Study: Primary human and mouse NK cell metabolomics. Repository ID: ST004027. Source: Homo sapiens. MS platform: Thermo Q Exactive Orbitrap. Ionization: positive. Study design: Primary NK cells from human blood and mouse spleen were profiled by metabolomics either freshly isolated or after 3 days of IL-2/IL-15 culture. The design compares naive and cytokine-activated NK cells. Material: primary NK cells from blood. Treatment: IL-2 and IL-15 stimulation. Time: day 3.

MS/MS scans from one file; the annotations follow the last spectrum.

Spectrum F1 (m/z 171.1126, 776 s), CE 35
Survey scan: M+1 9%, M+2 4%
m/z 72.045, Int. 69 C3H6NO+
m/z 83.086, Int. 34 C6H11+
m/z 89.071, Int. 122 C3H9N2O+
m/z 108.081, Int. 26 C7H10N+
m/z 114.091, Int. 33 C6H12NO+
m/z 125.107, Int. 635 C7H13N2+
m/z 126.092, Int. 37 C7H12NO+
m/z 142.087, Int. 16
m/z 154.086, Int. 37 C8H12NO2+
m/z 171.113, Int. 999 C8H15N2O2+ (precursor)
Spectrum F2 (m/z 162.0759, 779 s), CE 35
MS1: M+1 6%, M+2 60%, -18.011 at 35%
m/z 60.045, Int. 93 C2H6NO+
m/z 62.068, Int. 89
m/z 69.034, Int. 211 C4H5O+
m/z 72.045, Int. 132 C3H6NO+
m/z 81.034, Int. 111 C5H5O+
m/z 84.045, Int. 267 C4H6NO+
m/z 85.029, Int. 202 C4H5O2+
m/z 96.045, Int. 226 C5H6NO+
m/z 97.029, Int. 999 C5H5O2+
m/z 98.061, Int. 253 C5H8NO+
m/z 103.033, Int. 109
m/z 112.115, Int. 87
m/z 115.039, Int. 355 C5H7O3+
m/z 126.056, Int. 212 C6H8NO2+
m/z 127.039, Int. 284 C6H7O3+
m/z 144.065, Int. 674 C6H10NO3+
m/z 162.077, Int. 542 C6H12NO4+ (precursor)
Spectrum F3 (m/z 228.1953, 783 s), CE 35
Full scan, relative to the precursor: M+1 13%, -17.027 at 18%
m/z 67.055, Int. 221 C5H7+
m/z 69.071, Int. 178 C5H9+
m/z 78.870, Int. 105
m/z 81.021, Int. 114
m/z 81.071, Int. 442 C6H9+
m/z 83.086, Int. 512 C6H11+
m/z 93.071, Int. 155 C7H9+
m/z 95.086, Int. 999 C7H11+
m/z 97.102, Int. 197 C7H13+
m/z 109.102, Int. 815 C8H13+
m/z 119.086, Int. 137 C9H11+
m/z 128.954, Int. 252
m/z 129.958, Int. 123
m/z 133.102, Int. 130 C10H13+
m/z 174.085, Int. 124
m/z 194.022, Int. 120
Spectrum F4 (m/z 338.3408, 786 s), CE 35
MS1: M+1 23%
m/z 57.071, Int. 280 C4H9+
m/z 69.071, Int. 836 C5H9+
m/z 71.086, Int. 506 C5H11+
m/z 81.071, Int. 488 C6H9+
m/z 83.086, Int. 999 C6H11+
m/z 85.102, Int. 274 C6H13+
m/z 93.070, Int. 224 C7H9+
m/z 95.086, Int. 435 C7H11+
m/z 97.065, Int. 220 C6H9O+
m/z 97.102, Int. 819 C7H13+
m/z 100.076, Int. 284 C5H10NO+
m/z 109.102, Int. 308 C8H13+
m/z 111.081, Int. 243 C7H11O+
m/z 111.117, Int. 342 C8H15+
m/z 114.092, Int. 238 C6H12NO+
m/z 121.101, Int. 339 C9H13+
m/z 135.117, Int. 442 C10H15+
m/z 149.133, Int. 209 C11H17+
Spectrum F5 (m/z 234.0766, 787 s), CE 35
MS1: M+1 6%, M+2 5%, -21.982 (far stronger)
m/z 112.074, Int. 167 C4H11NNaO+
m/z 144.993, Int. 999 C3H6NaO3S+
m/z 178.123, Int. 20
m/z 234.077, Int. 275 C7H17NNaO4S+ (precursor)
Spectrum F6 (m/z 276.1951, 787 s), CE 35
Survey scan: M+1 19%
m/z 57.071, Int. 73 C4H9+
m/z 161.096, Int. 45 C11H13O+
m/z 163.112, Int. 20
m/z 177.128, Int. 63 C12H17O+
m/z 217.159, Int. 39
m/z 231.173, Int. 20
m/z 233.190, Int. 153 C16H25O+
m/z 234.150, Int. 22
m/z 234.161, Int. 29
m/z 234.185, Int. 999 C15H24NO+
Spectrum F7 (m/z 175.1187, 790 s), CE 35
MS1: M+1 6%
m/z 60.056, Int. 523
m/z 70.066, Int. 999 C4H8N+
m/z 72.081, Int. 62 C4H10N+
m/z 112.087, Int. 93 C5H10N3+
m/z 114.103, Int. 25 C5H12N3+
m/z 116.071, Int. 768 C5H10NO2+ (*CCCC(N)C(=O)O)
m/z 130.098, Int. 333 C5H12N3O+
m/z 157.109, Int. 37 C6H13N4O+
m/z 158.092, Int. 234 C6H12N3O2+
m/z 175.119, Int. 786 C6H15N4O2+ (precursor)
Spectrum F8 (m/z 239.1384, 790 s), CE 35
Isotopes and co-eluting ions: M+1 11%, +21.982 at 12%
m/z 63.889, Int. 46
m/z 91.005, Int. 49
m/z 94.122, Int. 49
m/z 100.897, Int. 46
m/z 165.139, Int. 200 C10H17N2+
m/z 193.134, Int. 999 C11H17N2O+
m/z 208.007, Int. 52
m/z 212.128, Int. 157 C11H18NO3+
m/z 239.139, Int. 146 C12H19N2O3+ (precursor)
Spectrum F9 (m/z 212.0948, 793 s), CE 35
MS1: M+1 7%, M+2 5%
m/z 58.066, Int. 11 C3H8N+
m/z 59.050, Int. 6 C3H7O+
m/z 72.081, Int. 44 C4H10N+
m/z 88.076, Int. 6 C4H10NO+
m/z 90.092, Int. 130 C4H12NO+
m/z 123.011, Int. 89 C3H7O3S+
m/z 168.069, Int. 46 C5H14NO3S+
m/z 212.095, Int. 999 C7H18NO4S+ (precursor)
Spectrum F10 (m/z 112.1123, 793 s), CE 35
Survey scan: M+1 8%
m/z 67.055, Int. 67 C5H7+
m/z 93.070, Int. 20
m/z 95.061, Int. 76
m/z 95.086, Int. 624 C7H11+
m/z 112.112, Int. 999 C7H14N+ (precursor)
Spectrum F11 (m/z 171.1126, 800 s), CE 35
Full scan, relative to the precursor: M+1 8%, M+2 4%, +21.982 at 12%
m/z 72.045, Int. 107 C3H6NO+
m/z 83.086, Int. 39 C6H11+
m/z 89.071, Int. 124 C3H9N2O+
m/z 108.081, Int. 15
m/z 114.092, Int. 23
m/z 125.108, Int. 644 C7H13N2+
m/z 126.092, Int. 38 C7H12NO+
m/z 142.086, Int. 26
m/z 153.102, Int. 21
m/z 154.086, Int. 33 C8H12NO2+
m/z 156.957, Int. 13
m/z 171.113, Int. 999 C8H15N2O2+ (precursor)
Spectrum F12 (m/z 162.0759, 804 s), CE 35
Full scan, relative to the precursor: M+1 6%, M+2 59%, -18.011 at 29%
m/z 60.045, Int. 166 C2H6NO+
m/z 69.034, Int. 369 C4H5O+
m/z 70.066, Int. 91 C4H8N+
m/z 72.045, Int. 153 C3H6NO+
m/z 84.045, Int. 269 C4H6NO+
m/z 85.029, Int. 162 C4H5O2+
m/z 96.045, Int. 271 C5H6NO+
m/z 97.029, Int. 999 C5H5O2+
m/z 98.061, Int. 159 C5H8NO+
m/z 111.062, Int. 95
m/z 115.040, Int. 335 C5H7O3+
m/z 126.056, Int. 167 C6H8NO2+
m/z 127.040, Int. 328 C6H7O3+
m/z 144.065, Int. 625 C6H10NO3+
m/z 162.076, Int. 635 C6H12NO4+ (precursor)

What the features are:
F1 (171.1126): Ion formula C8H15N2O2+; adduct and structure open.
F2 (162.0759): Ion formula C6H12NO4+; adduct and structure open. Confidence 1.00.
F3 (228.1953): Ion formula C13H26NO2+; adduct and structure open.
F4 (338.3408): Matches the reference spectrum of FA 22:1 amide: C22H43NO, ion [M+H]+.
F5 (234.0766): Ion formula C7H17NNaO4S+; adduct and structure open. Another ion of the same compound would help confirm this. Confidence 0.98.
F6 (276.1951): Ion formula C17H26NO2+; adduct and structure open.
Structure candidates for C17H25NO2 [M+H]+, most likely first: CC(C)(C)c1cc(C2CC(=O)N2)cc(C(C)(C)C)c1O (in silico) (0.10); 3-(3,5-ditert-butyl-2-hydroxyphenyl)prop-2-enamide, CC(C)(C)c1cc(C=CC(N)=O)c(O)c(C(C)(C)C)c1 (0.03); other (0.87)
F7 (175.1187): Arginine, C6H14N4O2, [M+H]+, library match (level 2). SMILES N=C(N)NCCCC(N)C(=O)O
F8 (239.1384): Ion formula C12H19N2O3+; adduct and structure open.
Structure candidates for C12H18N2O3 [M+H]+, most likely first: O=C(O)C1C2CNCC(C2)C2CCCC(=O)N21 (0.04); 2-amino-6-(2-formyl-5-methylpyrrol-1-yl)hexanoic acid, Cc1ccc(C=O)n1CCCCC(N)C(=O)O (in silico) (0.04); O=C(O)C1CC2(CN1)CC1(CCCC1)NC2=O (0.03); other (0.89)
F9 (212.0948): Ion formula C7H18NO4S+; adduct and structure open. Likely class: Organic sulfonic acids and derivatives.
F10 (112.1123): Ion formula C7H14N+; adduct and structure open. Confidence 1.00.
F11 (171.1126): Ion formula C8H15N2O2+; adduct and structure open.
F12 (162.0759): Ion formula C6H12NO4+; adduct and structure open.
